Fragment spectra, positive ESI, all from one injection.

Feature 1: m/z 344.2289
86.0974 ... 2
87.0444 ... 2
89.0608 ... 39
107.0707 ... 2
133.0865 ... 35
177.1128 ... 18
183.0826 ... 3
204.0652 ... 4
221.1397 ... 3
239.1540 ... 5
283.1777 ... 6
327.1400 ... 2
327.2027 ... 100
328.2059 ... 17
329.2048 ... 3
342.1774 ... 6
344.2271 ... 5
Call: heptaethylene glycol, OCCOCCOCCOCCOCCOCCOCCO; C14H30O8, [M+NH4]+. No standard was run. (p = 0.96). Observed at 140 s.
Ranked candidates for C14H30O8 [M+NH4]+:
  heptaethylene glycol, OCCOCCOCCOCCOCCOCCOCCO, p=0.96
  not listed, p=0.04

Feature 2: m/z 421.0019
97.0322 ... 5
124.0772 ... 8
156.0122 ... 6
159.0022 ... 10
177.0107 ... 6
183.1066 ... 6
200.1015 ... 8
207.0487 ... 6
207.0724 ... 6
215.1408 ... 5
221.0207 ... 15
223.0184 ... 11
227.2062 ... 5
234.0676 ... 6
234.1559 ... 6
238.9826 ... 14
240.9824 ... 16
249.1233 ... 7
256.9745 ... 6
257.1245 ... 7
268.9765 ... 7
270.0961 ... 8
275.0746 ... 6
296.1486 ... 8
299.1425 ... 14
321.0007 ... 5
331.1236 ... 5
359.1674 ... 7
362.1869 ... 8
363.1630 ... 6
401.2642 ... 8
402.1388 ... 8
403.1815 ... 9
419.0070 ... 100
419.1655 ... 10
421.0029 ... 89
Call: No confident match or formula. Observed at 148 s.

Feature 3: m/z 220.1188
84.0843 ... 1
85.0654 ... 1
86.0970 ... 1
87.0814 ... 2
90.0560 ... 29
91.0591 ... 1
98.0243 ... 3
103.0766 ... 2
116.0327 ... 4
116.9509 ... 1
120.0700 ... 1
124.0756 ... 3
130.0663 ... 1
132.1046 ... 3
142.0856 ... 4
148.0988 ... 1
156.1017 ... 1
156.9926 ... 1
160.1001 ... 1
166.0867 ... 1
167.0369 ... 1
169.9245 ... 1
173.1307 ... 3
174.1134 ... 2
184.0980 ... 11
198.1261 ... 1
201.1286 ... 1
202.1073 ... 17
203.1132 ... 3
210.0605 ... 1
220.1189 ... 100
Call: Putatively pantothenic acid (C9H17NO5, [M+H]+): CC(C)(CO)C(O)C(=O)NCCC(=O)O Stereochemistry is not determined. Observed at 50 s.

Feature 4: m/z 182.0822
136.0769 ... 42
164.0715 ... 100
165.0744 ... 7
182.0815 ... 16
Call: Composition C9H12NO3+; not identified further. (p = 1.00). Observed at 139 s.

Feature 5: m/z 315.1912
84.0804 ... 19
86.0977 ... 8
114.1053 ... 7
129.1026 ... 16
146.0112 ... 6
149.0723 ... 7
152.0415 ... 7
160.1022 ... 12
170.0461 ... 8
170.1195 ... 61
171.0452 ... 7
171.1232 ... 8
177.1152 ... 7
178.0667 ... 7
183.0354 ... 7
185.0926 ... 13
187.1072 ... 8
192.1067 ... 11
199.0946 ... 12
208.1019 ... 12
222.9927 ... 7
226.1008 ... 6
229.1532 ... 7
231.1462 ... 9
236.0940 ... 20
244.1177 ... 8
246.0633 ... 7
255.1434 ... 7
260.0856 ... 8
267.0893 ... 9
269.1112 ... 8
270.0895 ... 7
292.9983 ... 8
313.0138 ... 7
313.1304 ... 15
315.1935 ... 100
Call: No confident match or formula. Observed at 117 s.

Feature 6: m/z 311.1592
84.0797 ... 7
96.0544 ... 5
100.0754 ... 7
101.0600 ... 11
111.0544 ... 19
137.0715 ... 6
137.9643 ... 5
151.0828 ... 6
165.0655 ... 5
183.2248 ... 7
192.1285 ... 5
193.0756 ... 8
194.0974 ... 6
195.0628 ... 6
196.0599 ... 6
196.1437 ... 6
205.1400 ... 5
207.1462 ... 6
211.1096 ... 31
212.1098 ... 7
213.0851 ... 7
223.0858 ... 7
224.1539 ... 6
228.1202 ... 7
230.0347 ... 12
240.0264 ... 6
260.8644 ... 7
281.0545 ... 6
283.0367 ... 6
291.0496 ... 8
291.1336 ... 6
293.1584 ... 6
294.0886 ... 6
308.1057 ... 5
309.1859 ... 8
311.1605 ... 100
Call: No confident match or formula. Observed at 112 s.

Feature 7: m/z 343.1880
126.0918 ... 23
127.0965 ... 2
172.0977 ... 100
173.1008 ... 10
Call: Composition C16H27N2O6+; not identified further. (p = 0.99). Observed at 134 s.

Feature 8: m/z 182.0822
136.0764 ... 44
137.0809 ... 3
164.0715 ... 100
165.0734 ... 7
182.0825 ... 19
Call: Composition C9H12NO3+; not identified further. (p = 1.00). Observed at 137 s.

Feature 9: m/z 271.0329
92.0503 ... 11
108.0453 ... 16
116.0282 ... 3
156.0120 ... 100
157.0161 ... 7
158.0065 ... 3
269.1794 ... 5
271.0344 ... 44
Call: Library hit: sulfamethizole; C9H10N4O2S2; [M+H]+; Cc1nnc(NS(=O)(=O)c2ccc(N)cc2)s1. Observed at 148 s.

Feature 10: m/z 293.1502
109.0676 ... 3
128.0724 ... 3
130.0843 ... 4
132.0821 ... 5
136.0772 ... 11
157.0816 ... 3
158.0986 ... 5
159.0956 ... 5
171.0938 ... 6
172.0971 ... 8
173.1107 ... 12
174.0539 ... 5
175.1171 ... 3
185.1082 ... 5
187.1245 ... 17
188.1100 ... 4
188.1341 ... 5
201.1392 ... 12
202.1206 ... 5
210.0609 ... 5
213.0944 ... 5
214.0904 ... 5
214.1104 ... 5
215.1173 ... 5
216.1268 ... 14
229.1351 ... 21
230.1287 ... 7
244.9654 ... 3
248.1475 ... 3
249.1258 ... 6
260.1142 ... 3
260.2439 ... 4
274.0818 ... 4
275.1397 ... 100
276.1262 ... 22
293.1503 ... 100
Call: Ion C15H21N2O4+, likely [M+H]+ of C15H20N2O4; structure open. (p = 0.78). Observed at 139 s.

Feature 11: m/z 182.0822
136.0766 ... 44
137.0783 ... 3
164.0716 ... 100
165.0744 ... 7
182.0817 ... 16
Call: Composition C9H12NO3+; not identified further. (p = 1.00). Observed at 138 s.

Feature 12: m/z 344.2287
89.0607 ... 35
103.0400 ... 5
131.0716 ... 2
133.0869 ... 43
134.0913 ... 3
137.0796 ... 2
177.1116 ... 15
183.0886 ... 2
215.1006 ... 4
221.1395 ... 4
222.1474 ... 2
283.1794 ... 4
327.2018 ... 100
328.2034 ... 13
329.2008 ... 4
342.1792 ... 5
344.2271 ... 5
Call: heptaethylene glycol, OCCOCCOCCOCCOCCOCCOCCO; C14H30O8, [M+NH4]+. No standard was run. (p = 0.95). Observed at 141 s.
Ranked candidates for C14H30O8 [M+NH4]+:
  heptaethylene glycol, OCCOCCOCCOCCOCCOCCOCCO, p=0.95
  not listed, p=0.05

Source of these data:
Organism or sample type: Homo sapiens
MS platform: maXis impact HD
Method: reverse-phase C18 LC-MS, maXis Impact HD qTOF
Material: stool (fecal swab)
Extract: 90% ethanol-water
Dataset: American Gut Phase 1 - Metabolomics
